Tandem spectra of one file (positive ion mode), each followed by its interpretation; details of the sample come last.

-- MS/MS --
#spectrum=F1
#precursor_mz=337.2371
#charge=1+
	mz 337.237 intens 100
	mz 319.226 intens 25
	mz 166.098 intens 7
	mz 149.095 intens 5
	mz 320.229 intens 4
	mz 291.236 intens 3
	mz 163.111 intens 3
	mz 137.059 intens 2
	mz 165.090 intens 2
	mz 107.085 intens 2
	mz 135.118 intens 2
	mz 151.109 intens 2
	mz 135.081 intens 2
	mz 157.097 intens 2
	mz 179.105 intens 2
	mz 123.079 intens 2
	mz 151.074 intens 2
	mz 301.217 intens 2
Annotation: The ion is C20H33O4+. RT = 6.6 min.
Peaks:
- 107.085 = C8H11+
- 123.079 = C8H11O+
- 135.081 = C9H11O+
- 137.059 = C8H9O2+
- 149.095 = C10H13O+
- 151.074 = C9H11O2+
- 163.111 = C11H15O+
- 165.090 = C10H13O2+
- 166.098 = C10H14O2+•
- 301.217 = C20H29O2+ (2 H2O lost)
- 319.226 = C20H31O3+ (H2O lost)
- 337.237 = C20H33O4+ precursor

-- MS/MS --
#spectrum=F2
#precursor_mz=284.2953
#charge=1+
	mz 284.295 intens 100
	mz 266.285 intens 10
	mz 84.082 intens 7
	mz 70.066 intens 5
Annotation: Likely formula C18H37NO ([M+H]+, ion C18H38NO+). RT = 9.9 min.
Peaks:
- 70.066 = C4H8N+
- 266.285 = C18H36N+ (H2O lost)
- 284.295 = C18H38NO+ precursor

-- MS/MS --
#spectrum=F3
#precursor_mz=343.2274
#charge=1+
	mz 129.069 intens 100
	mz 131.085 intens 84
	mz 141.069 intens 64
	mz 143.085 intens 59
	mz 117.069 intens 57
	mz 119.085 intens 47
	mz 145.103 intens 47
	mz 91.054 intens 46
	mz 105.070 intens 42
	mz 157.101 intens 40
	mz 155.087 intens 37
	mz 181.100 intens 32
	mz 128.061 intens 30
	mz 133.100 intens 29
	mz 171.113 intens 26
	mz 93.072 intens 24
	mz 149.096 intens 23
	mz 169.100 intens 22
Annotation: The ion is C22H31O3+. RT = 7.3 min.
Peaks:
- 91.054 = C7H7+
- 105.070 = C8H9+
- 117.069 = C9H9+
- 119.085 = C9H11+
- 128.061 = C10H8+•
- 129.069 = C10H9+
- 131.085 = C10H11+
- 133.100 = C10H13+
- 141.069 = C11H9+
- 143.085 = C11H11+
- 149.096 = C10H13O+
- 157.101 = C12H13+
- 169.100 = C13H13+
- 181.100 = C14H13+

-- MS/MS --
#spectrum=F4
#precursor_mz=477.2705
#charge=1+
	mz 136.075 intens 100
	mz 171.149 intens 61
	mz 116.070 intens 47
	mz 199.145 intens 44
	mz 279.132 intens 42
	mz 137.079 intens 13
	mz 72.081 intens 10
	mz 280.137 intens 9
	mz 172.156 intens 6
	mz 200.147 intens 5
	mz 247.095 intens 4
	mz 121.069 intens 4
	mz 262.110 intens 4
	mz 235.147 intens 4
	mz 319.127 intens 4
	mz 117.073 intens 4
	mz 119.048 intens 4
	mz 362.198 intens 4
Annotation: Likely formula C24H36N4O6 ([M+H]+, ion C24H37N4O6+). RT = 3.3 min.
Peaks:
- 72.081 = C4H10N+
- 116.070 = C5H10NO2+
- 136.075 = C8H10NO+
- 171.149 = C9H19N2O+
- 199.145 = C10H19N2O2+
- 235.147 = C18H19+
- 247.095 = C14H15O4+
- 279.132 = C14H19N2O4+
- 319.127 = C16H19N2O5+
Ranked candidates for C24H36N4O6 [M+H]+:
- CC(C)C(N)C(=O)NC(C(=O)NC(Cc1ccc(O)cc1)C(=O)N1CCCC1C(=O)O)C(C)C (in silico) 0.22
- other 0.78

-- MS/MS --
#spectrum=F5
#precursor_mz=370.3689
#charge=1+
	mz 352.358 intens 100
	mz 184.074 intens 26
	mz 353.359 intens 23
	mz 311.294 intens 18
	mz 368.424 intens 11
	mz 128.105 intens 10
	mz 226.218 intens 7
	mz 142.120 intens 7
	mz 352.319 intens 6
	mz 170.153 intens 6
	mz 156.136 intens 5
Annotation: Likely formula C23H47NO2 ([M+H]+, ion C23H48NO2+). RT = 9.1 min.
Peaks:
- 170.153 = C10H20NO+
- 311.294 = C20H39O2+ (C3H9N lost)
- 352.358 = C23H46NO+ (H2O lost)

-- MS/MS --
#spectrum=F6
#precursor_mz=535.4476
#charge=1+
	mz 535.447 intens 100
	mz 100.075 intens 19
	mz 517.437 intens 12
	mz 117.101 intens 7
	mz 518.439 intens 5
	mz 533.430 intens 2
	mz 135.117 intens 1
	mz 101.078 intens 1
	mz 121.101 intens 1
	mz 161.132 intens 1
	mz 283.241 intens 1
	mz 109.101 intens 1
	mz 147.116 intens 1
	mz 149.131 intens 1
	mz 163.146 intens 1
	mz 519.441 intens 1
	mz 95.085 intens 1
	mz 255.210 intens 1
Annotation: Ion formula probably C32H59N2O4+. Likely class: Steroids and steroid derivatives. RT = 5.0 min.
Peaks:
- 100.075 = C5H10NO+
- 109.101 = C8H13+
- 117.101 = C5H13N2O+
- 121.101 = C9H13+
- 135.117 = C10H15+
- 147.116 = C11H15+
- 161.132 = C12H17+
- 283.241 = C21H31+
- 517.437 = C32H57N2O3+ (H2O lost)
- 535.447 = C32H59N2O4+ precursor

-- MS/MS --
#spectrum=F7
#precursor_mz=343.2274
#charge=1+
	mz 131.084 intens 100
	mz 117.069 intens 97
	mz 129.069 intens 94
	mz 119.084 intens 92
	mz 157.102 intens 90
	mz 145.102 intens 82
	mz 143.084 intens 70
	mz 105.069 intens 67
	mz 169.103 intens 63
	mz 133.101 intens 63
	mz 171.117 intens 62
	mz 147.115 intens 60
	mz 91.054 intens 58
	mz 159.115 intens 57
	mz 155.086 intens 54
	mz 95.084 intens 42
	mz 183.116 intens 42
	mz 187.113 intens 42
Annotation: The ion is C22H31O3+. RT = 6.8 min.
Peaks:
- 91.054 = C7H7+
- 95.084 = C7H11+
- 105.069 = C8H9+
- 117.069 = C9H9+
- 119.084 = C9H11+
- 129.069 = C10H9+
- 131.084 = C10H11+
- 133.101 = C10H13+
- 143.084 = C11H11+
- 155.086 = C12H11+
- 157.102 = C12H13+
- 171.117 = C13H15+
- 183.116 = C14H15+

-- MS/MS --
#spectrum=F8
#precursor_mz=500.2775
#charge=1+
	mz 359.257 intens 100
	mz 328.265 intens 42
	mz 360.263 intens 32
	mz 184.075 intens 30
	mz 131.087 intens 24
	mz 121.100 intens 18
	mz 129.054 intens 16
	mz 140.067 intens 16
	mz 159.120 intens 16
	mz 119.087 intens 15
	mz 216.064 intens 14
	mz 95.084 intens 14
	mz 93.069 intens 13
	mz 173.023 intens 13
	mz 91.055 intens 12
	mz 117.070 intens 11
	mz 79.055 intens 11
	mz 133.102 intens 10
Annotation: The ion is C25H43NO7P+. Likely class: Glycerophospholipids. RT = 6.5 min.
Peaks:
- 79.055 = C6H7+
- 93.069 = C7H9+
- 117.070 = C9H9+
- 129.054 = C6H9O3+
- 359.257 = C23H35O3+
- 360.263 = C19H39NO3P+

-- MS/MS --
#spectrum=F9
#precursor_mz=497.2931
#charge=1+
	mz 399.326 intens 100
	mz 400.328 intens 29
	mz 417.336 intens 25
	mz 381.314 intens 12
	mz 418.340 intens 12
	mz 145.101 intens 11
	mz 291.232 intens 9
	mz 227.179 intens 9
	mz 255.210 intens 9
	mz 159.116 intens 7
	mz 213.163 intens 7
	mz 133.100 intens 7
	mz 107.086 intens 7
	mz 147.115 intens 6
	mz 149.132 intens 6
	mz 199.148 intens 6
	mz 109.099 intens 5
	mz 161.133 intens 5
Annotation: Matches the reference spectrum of CARP toxin. Formula C27H48O8S, ion [M+H-2H2O]+, structure CC(CCCC(CO)COS(=O)(=O)O)C1CCC2C3C(O)CC4CC(O)CCC4(C)C3CC(O)C12C. Class: Steroids and steroid derivatives. RT = 5.4 min.
Peaks:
- 133.100 = C10H13+
- 145.101 = C11H13+
- 149.132 = C11H17+
- 159.116 = C12H15+
- 161.133 = C12H17+
- 199.148 = C15H19+
- 213.163 = C16H21+
- 227.179 = C17H23+
- 255.210 = C19H27+
- 291.232 = C19H31O2+
- 399.326 = C27H43O2+ (H2O4S lost)
- 417.336 = C27H45O3+ (SO3 lost)

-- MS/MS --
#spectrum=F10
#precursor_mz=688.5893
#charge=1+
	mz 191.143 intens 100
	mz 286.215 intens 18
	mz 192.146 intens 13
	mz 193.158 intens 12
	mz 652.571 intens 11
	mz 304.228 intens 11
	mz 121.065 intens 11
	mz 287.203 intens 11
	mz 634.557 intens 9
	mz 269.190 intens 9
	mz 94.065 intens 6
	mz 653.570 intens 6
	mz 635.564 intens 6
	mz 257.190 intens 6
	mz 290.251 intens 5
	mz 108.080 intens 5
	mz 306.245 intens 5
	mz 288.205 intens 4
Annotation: The ion is C43H78NO5+. RT = 11.1 min.
Peaks:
- 121.065 = C8H9O+
- 191.143 = C13H19O+
- 193.158 = C13H21O+
- 257.190 = C18H25O+
- 269.190 = C19H25O+
- 286.215 = C19H28NO+
- 304.228 = C19H30NO2+
- 634.557 = C43H72NO2+ (3 H2O lost)

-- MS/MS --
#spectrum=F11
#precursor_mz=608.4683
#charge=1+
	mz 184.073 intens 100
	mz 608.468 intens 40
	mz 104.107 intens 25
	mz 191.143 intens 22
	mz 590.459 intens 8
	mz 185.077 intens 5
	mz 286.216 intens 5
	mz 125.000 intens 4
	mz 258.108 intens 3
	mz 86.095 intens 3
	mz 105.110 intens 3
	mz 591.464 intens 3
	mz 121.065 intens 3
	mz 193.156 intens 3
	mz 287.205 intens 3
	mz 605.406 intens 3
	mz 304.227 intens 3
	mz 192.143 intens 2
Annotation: Level 3: LPC 24:0 | C32H66NO7P | [M+H]+. RT = 10.0 min.
Peaks:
- 104.107 = C5H14NO+
- 191.143 = C13H19O+
- 286.216 = C19H28NO+
- 608.468 = C32H67NO7P+ precursor

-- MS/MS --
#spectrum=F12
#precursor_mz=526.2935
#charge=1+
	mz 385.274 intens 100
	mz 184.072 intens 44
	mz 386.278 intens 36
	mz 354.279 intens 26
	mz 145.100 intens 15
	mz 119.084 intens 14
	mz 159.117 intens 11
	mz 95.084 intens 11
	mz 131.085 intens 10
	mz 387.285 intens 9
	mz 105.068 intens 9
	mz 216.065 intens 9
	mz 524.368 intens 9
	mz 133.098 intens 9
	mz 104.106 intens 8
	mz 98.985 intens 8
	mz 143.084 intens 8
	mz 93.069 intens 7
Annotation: The ion is C27H45NO7P+. Likely class: Glycerophospholipids. RT = 6.8 min.
Peaks:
- 93.069 = C7H9+
- 98.985 = H4O4P+
- 119.084 = C9H11+
- 131.085 = C10H11+
- 143.084 = C11H11+
- 145.100 = C11H13+
- 159.117 = C12H15+
- 216.065 = C12H10NO3+
- 354.279 = C24H36NO+
- 385.274 = C25H37O3+

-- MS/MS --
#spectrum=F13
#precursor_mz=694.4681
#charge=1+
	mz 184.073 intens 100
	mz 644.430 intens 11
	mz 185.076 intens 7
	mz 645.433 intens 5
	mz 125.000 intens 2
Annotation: The ion is C35H69NO10P+. Likely class: Glycerophospholipids. RT = 7.7 min.
Peaks:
- 644.430 = C34H63NO8P+ (CH6O2 lost)

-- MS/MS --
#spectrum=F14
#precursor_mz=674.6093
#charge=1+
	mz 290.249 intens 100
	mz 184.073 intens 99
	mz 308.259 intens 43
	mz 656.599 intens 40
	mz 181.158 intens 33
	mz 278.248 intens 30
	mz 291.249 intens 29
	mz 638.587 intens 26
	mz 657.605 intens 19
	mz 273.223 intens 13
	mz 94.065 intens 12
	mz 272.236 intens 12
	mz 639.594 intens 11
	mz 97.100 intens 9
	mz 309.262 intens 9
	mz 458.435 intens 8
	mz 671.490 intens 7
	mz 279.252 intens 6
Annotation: Formula only (level 4): C43H79NO4, [M+H]+. RT = 10.6 min.
Peaks:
- 94.065 = C6H8N+
- 97.100 = C7H13+
- 181.158 = C12H21O+
- 272.236 = C19H30N+
- 278.248 = C18H32NO+
- 290.249 = C19H32NO+
- 308.259 = C19H34NO2+
- 458.435 = C31H56NO+
- 638.587 = C43H76NO2+ (2 H2O lost)
- 639.594 = C43H77NO2+•
- 656.599 = C43H78NO3+ (H2O lost)
- 657.605 = C43H79NO3+•

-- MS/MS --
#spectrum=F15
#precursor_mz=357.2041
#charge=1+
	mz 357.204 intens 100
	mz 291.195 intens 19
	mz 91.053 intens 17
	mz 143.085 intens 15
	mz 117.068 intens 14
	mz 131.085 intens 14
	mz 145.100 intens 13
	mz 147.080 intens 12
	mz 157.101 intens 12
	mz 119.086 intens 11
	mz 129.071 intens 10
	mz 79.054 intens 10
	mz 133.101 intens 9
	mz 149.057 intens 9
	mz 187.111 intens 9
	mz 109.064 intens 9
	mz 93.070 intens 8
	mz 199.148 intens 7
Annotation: Likely formula C20H30O4 ([M+Na]+, ion C20H30NaO4+). RT = 6.0 min.
Peaks:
- 79.054 = C6H7+
- 93.070 = C7H9+
- 109.064 = C7H9O+
- 119.086 = C9H11+
- 131.085 = C10H11+
- 133.101 = C10H13+
- 143.085 = C11H11+
- 145.100 = C11H13+
- 147.080 = C10H11O+
- 149.057 = C7H10NaO2+
- 157.101 = C12H13+
- 187.111 = C13H15O+
- 199.148 = C15H19+
- 291.195 = C18H27O3+ (C2H3NaO lost)
- 357.204 = C20H30NaO4+ precursor

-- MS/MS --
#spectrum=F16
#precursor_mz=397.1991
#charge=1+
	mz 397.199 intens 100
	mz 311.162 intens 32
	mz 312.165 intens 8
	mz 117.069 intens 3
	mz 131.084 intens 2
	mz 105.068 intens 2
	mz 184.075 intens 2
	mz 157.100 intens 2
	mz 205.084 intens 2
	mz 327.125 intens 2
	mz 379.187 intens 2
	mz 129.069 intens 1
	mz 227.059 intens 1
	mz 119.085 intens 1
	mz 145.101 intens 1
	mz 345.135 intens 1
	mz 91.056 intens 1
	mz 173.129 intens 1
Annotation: The ion is C22H30NaO5+. Another ion of the same compound would help confirm this. RT = 6.2 min.
Peaks:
- 117.069 = C9H9+
- 129.069 = C10H9+
- 131.084 = C10H11+
- 157.100 = C12H13+
- 379.187 = C22H28NaO4+ (H2O lost)
- 397.199 = C22H30NaO5+ precursor

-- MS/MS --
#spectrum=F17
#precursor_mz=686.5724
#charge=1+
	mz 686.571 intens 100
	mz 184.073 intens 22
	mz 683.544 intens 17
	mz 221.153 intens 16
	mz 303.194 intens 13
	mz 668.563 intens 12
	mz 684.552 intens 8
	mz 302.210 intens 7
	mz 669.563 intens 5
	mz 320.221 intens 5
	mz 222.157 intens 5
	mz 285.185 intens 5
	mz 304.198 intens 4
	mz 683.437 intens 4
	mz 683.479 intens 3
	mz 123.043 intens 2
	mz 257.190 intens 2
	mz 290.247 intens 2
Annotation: Level 4: C43H75NO5 | [M+H]+. RT = 10.6 min.
Peaks:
- 123.043 = C7H7O2+
- 221.153 = C14H21O2+
- 257.190 = C18H25O+
- 285.185 = C19H25O2+
- 290.247 = C19H32NO+
- 302.210 = C19H28NO2+
- 303.194 = C19H27O3+
- 320.221 = C19H30NO3+
- 668.563 = C43H74NO4+ (H2O lost)
- 669.563 = C43H75NO4+•
- 686.571 = C43H76NO5+ precursor

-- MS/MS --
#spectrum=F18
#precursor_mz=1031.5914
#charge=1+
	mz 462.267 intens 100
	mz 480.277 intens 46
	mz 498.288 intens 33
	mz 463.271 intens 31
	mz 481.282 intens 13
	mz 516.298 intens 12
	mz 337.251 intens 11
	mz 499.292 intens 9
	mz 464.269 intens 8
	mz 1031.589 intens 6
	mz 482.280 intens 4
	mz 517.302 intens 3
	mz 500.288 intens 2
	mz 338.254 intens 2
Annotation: The ion is C52H91N2O14S2+. Likely class: Steroids and steroid derivatives. RT = 4.9 min

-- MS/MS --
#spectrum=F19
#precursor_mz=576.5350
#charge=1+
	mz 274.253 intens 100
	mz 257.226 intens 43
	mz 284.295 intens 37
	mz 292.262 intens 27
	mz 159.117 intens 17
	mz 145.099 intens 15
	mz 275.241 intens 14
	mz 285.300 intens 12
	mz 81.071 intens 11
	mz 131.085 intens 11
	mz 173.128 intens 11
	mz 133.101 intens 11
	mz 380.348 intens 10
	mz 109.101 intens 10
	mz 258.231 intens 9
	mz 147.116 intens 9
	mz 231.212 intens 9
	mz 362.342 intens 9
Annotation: Likely formula C37H69NO3 ([M+H]+, ion C37H70NO3+). Likely class: Sphingolipids. RT = 11.5 min.
Peaks:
- 109.101 = C8H13+
- 131.085 = C10H11+
- 133.101 = C10H13+
- 147.116 = C11H15+
- 159.117 = C12H15+
- 257.226 = C19H29+
- 274.253 = C19H32N+
- 284.295 = C18H38NO+
- 292.262 = C19H34NO+
- 362.342 = C24H44NO+

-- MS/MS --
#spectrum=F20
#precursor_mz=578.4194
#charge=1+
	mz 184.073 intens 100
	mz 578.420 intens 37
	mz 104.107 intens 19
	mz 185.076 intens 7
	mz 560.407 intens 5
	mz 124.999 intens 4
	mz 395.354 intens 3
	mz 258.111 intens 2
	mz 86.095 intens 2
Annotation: Lipid: LPC 22:1 (C30H60NO7P, [M+H]+). RT = 8.4 min.
Peaks:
- 104.107 = C5H14NO+
- 124.999 = C2H6O4P+
- 560.407 = C30H59NO6P+ (H2O lost)
- 578.420 = C30H61NO7P+ precursor

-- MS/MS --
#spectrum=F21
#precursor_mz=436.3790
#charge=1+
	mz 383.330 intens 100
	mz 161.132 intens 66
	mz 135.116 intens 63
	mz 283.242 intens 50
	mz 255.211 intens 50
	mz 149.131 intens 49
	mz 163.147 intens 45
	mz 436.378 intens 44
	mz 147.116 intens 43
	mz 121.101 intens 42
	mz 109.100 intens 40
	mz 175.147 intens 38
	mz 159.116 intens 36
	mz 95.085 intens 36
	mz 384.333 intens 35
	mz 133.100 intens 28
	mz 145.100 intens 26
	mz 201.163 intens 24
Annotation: The ion is C27H50NO3+. Likely class: Steroids and steroid derivatives. RT = 5.0 min.
Peaks:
- 95.085 = C7H11+
- 121.101 = C9H13+
- 133.100 = C10H13+
- 135.116 = C10H15+
- 145.100 = C11H13+
- 147.116 = C11H15+
- 149.131 = C11H17+
- 159.116 = C12H15+
- 161.132 = C12H17+
- 163.147 = C12H19+
- 175.147 = C13H19+
- 201.163 = C15H21+
- 383.330 = C27H43O+ (2 H2O + NH3 lost)
- 436.378 = C27H50NO3+ precursor
Ranked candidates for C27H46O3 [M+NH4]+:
- CC(C)=CCCC(C)C1CCC2C3C(O)CC4CC(O)CCC4(C)C3CC(O)C12C 0.16
- other 0.84

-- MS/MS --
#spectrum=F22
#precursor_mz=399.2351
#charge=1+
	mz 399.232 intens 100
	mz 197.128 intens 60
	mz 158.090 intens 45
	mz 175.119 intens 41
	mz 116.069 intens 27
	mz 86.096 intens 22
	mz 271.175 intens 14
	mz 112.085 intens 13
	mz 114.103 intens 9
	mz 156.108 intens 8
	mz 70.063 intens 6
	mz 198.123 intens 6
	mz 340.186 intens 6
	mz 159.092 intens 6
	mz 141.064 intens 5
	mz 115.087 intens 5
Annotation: Likely formula C17H30N6O5 ([M+H]+, ion C17H31N6O5+). Likely class: Polypeptides. RT = 1.1 min.
Peaks:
- 86.096 = C5H12N+
- 114.103 = C5H12N3+
- 115.087 = C5H11N2O+
- 175.119 = C6H15N4O2+
- 197.128 = C10H17N2O2+
- 198.123 = C9H16N3O2+
- 271.175 = C12H23N4O3+
- 340.186 = C16H26N3O5+ (CH5N3 lost)
- 399.232 = C17H31N6O5+ precursor
Ranked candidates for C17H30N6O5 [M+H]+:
- CC(C)CC(NC(=O)C1CCC(=O)N1)C(=O)NC(CCCN=C(N)N)C(=O)O 0.45
- Pyroglutamylisoleucylarginine, CCC(C)C(NC(=O)C1CCC(=O)N1)C(=O)NC(CCCN=C(N)N)C(=O)O 0.12
- other 0.43

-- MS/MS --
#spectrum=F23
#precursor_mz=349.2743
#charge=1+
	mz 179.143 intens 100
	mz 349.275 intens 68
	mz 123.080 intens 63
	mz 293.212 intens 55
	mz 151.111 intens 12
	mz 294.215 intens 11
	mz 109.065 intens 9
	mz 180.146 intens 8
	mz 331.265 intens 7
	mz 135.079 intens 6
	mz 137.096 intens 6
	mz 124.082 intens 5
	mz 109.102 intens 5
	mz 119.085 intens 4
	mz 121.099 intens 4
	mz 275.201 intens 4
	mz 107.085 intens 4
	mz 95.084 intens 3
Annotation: The ion is C22H37O3+. RT = 7.7 min.
Peaks:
- 109.065 = C7H9O+
- 119.085 = C9H11+
- 123.080 = C8H11O+
- 135.079 = C9H11O+
- 137.096 = C9H13O+
- 151.111 = C10H15O+
- 179.143 = C12H19O+
- 293.212 = C18H29O3+ (C4H8 lost)
- 349.275 = C22H37O3+ precursor

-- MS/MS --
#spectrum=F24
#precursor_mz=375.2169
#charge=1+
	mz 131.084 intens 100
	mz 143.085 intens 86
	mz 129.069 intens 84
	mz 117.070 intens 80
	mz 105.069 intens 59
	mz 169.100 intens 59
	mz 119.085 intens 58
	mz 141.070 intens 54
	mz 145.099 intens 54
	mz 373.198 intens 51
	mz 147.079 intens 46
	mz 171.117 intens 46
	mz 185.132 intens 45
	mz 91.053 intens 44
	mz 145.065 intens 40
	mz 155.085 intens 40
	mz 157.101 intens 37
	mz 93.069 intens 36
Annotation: The ion is C22H31O5+. RT = 6.2 min.
Peaks:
- 91.053 = C7H7+
- 93.069 = C7H9+
- 105.069 = C8H9+
- 117.070 = C9H9+
- 119.085 = C9H11+
- 129.069 = C10H9+
- 131.084 = C10H11+
- 141.070 = C11H9+
- 143.085 = C11H11+
- 145.065 = C10H9O+
- 147.079 = C10H11O+
- 155.085 = C12H11+
- 157.101 = C12H13+
- 169.100 = C13H13+
- 171.117 = C13H15+
- 185.132 = C14H17+

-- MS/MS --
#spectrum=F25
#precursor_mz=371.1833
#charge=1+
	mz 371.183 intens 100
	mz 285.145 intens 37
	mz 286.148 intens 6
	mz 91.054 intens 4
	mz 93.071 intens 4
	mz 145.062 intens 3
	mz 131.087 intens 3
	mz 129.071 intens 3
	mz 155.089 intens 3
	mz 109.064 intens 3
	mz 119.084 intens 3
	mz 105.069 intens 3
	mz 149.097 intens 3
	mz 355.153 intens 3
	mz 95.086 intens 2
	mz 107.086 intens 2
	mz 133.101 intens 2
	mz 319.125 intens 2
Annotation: The ion is C20H28NaO5+. RT = 5.8 min.
Peaks:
- 91.054 = C7H7+
- 95.086 = C7H11+
- 105.069 = C8H9+
- 109.064 = C7H9O+
- 133.101 = C10H13+
- 145.062 = C8H10NaO+
- 149.097 = C10H13O+
- 285.145 = C16H22NaO3+ (C4H6O2 lost)
- 355.153 = C19H24NaO5+ (CH4 lost)
- 371.183 = C20H28NaO5+ precursor

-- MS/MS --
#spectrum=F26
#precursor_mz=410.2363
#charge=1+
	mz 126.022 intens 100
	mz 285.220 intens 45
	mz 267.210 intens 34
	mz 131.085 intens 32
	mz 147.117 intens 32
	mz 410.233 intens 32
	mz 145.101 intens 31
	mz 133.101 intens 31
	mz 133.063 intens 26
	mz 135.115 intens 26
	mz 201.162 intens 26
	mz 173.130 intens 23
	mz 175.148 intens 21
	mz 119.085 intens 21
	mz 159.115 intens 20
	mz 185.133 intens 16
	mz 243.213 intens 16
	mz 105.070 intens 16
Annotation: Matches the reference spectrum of FA 20:5 amide of taurine: C22H35NO4S, ion [M+H]+. Double-bond position and branching are not determined. Class: N-acyl amide. RT = 6.6 min.
Peaks:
- 105.070 = C8H9+
- 119.085 = C9H11+
- 126.022 = C2H8NO3S+
- 131.085 = C10H11+
- 133.101 = C10H13+
- 145.101 = C11H13+
- 147.117 = C11H15+
- 175.148 = C13H19+
- 201.162 = C15H21+
- 243.213 = C15H31S+
- 267.210 = C20H27+
- 285.220 = C20H29O+
- 410.233 = C22H36NO4S+ precursor

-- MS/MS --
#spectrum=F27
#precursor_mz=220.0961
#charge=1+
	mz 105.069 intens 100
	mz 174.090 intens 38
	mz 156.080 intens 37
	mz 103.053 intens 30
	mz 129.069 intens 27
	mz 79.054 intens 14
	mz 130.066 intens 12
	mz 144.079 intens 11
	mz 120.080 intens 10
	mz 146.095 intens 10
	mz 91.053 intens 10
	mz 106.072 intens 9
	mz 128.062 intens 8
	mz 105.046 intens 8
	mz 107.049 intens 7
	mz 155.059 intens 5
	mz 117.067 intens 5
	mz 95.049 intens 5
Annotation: The ion is C12H14NO3+. Likely class: Carboxylic acids and derivatives. RT = 3.6 min.
Peaks:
- 79.054 = C6H7+
- 91.053 = C7H7+
- 95.049 = C6H7O+
- 103.053 = C8H7+
- 105.069 = C8H9+
- 107.049 = C7H7O+
- 120.080 = C8H10N+
- 129.069 = C10H9+ (C2H5NO3 lost)
- 130.066 = C9H8N+ (C3H6O3 lost)
- 146.095 = C10H12N+ (C2H2O3 lost)
- 156.080 = C11H10N+ (CH2O2 + H2O lost)
- 174.090 = C11H12NO+ (CH2O2 lost)

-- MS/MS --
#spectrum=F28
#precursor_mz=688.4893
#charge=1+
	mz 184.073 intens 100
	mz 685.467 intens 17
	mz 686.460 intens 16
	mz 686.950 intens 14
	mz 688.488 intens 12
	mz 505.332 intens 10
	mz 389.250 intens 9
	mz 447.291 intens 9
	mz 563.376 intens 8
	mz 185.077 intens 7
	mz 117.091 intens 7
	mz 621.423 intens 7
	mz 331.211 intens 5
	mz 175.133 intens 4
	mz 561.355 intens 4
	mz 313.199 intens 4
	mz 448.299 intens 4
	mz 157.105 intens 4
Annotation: The ion is best explained as C37H71NO8P+. RT = 9.5 min.
Peaks:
- 117.091 = C6H13O2+
- 175.133 = C9H19O3+
- 621.423 = C36H62O6P+ (CH9NO2 lost)
- 688.488 = C37H71NO8P+ precursor

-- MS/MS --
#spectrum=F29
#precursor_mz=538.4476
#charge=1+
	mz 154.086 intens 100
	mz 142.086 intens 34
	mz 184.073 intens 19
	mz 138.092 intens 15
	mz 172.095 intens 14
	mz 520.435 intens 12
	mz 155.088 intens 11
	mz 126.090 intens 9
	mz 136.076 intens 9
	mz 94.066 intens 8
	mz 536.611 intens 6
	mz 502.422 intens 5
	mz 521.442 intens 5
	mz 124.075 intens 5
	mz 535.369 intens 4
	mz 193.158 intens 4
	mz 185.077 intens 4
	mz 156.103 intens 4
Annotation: Ion formula probably C32H60NO5+. RT = 9.4 min.
Peaks:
- 94.066 = C6H8N+
- 124.075 = C7H10NO+
- 136.076 = C8H10NO+
- 138.092 = C8H12NO+
- 142.086 = C7H12NO2+
- 154.086 = C8H12NO2+
- 172.095 = C8H14NO3+
- 193.158 = C13H21O+
- 502.422 = C32H56NO3+ (2 H2O lost)
- 520.435 = C32H58NO4+ (H2O lost)

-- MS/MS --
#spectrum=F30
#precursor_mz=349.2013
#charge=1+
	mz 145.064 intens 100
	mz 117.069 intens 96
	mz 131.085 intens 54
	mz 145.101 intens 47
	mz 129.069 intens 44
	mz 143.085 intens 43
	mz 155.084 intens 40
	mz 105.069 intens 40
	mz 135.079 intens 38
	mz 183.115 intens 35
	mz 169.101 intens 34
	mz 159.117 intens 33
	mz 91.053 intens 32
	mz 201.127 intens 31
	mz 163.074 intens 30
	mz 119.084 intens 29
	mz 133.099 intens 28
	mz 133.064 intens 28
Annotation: The ion is C20H29O5+. RT = 5.8 min.
Peaks:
- 91.053 = C7H7+
- 105.069 = C8H9+
- 117.069 = C9H9+
- 119.084 = C9H11+
- 129.069 = C10H9+
- 131.085 = C10H11+
- 133.064 = C9H9O+
- 135.079 = C9H11O+
- 143.085 = C11H11+
- 145.064 = C10H9O+
- 145.101 = C11H13+
- 155.084 = C12H11+
- 159.117 = C12H15+
- 163.074 = C10H11O2+
- 169.101 = C13H13+
- 183.115 = C14H15+
- 201.127 = C14H17O+

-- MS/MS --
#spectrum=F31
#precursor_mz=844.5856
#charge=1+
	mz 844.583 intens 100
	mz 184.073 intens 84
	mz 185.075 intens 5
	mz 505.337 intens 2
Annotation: The ion is C47H84NNaO8P+. Likely class: Glycerophospholipids. Another ion of the same compound would help confirm this. RT = 10.5 min

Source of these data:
Source given for the study: food metagenome
MS platform: maXis
Study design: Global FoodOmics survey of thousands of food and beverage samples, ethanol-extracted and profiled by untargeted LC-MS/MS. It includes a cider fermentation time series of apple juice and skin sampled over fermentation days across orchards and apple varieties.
This injection: method: C18 reverse phase, positive ESI, maXis Impact HD; extract: ethanol-water; material: food
Study: GFOP - Food - Plate1-26;28
